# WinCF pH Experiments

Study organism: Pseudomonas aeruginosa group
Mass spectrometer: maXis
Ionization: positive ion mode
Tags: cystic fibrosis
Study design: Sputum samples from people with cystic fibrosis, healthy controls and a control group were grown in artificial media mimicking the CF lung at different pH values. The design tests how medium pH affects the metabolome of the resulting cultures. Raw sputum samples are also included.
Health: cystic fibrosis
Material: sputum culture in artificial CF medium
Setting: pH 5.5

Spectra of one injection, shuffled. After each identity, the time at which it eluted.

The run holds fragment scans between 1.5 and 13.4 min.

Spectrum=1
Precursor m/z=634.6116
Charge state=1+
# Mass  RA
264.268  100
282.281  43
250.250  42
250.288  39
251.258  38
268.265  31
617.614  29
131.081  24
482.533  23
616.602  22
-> [M+H]+ of Cer 18:1;O2/23:1, C41H79NO3 (rule-based lipid annotation). Observed at 11.4 min.
Peaks: 264.268 C18H34N+; 268.265 C17H34NO+; 616.602 C41H78NO2+ (H2O lost)

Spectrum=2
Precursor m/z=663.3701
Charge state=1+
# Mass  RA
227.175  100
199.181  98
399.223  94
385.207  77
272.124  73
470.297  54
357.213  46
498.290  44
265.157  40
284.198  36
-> Ion C32H51N6O9+, likely [M+H]+ of C32H50N6O9; structure open. Observed at 3.8 min.
Peaks: 199.181 C11H23N2O+; 227.175 C12H23N2O2+; 265.157 C19H21O+; 272.124 C11H18N3O5+; 385.207 C17H29N4O6+; 399.223 C18H31N4O6+; 470.297 C22H40N5O6+; 498.290 C23H40N5O7+

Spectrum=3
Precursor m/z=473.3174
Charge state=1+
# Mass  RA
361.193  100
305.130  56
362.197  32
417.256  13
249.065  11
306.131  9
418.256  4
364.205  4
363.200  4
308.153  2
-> Ion C29H46O3P+, likely [M+H]+ of C29H45O3P; structure open. Class: Benzene and substituted derivatives. Observed at 9.0 min.
Peaks: 305.130 C17H22O3P+; 361.193 C21H30O3P+; 417.256 C25H38O3P+ (C4H8 lost)
Candidates for C29H45O3P [M+H]+, with the chance of each: CC(C)(C)c1ccc(OP(C)(=O)Oc2ccc(C(C)(C)C)cc2C(C)(C)C)c(C(C)(C)C)c1: 25%; bis(2,4-ditert-butylphenyl) methyl phosphite, COP(Oc1ccc(C(C)(C)C)cc1C(C)(C)C)Oc1ccc(C(C)(C)C)cc1C(C)(C)C: 14%; Cc1cc(C(C)(C)C)c(OP(O)Oc2ccc(C(C)(C)C)cc2C(C)(C)C)c(C(C)(C)C)c1: 11%; not listed: 50%

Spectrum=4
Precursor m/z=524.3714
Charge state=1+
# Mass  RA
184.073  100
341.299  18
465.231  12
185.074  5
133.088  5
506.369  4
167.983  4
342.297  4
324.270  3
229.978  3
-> The ion is C26H55NO7P+. Observed at 6.8 min.
Peaks: 184.073 C5H15NO4P+

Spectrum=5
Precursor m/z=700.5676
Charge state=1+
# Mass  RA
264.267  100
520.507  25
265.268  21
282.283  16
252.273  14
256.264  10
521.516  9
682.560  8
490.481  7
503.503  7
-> Ion C40H78NO8+, likely [M+H]+ of C40H77NO8; structure open. Observed at 9.9 min.
Peaks: 256.264 C16H34NO+; 264.267 C18H34N+; 520.507 C34H66NO2+; 682.560 C40H76NO7+ (H2O lost)

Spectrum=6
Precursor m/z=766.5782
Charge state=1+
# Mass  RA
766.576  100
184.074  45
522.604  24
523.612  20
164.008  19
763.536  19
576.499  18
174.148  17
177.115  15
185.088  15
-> [M+H]+ of PC O-36:5, C44H80NO7P (rule-based lipid annotation). Sum composition; the individual chains are not resolved. Observed at 10.6 min.
Peaks: 174.148 C9H20NO2+; 184.074 C5H15NO4P+; 576.499 C36H66NO4+; 766.576 C44H81NO7P+ (precursor)

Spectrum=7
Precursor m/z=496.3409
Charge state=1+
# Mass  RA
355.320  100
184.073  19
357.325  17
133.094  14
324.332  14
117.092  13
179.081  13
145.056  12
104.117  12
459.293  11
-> Best ion formula, uncertain: C24H51NO7P+. Class: Glycerophospholipids. Observed at 7.1 min.
Peaks: 184.073 C5H15NO4P+; 355.320 C22H43O3+
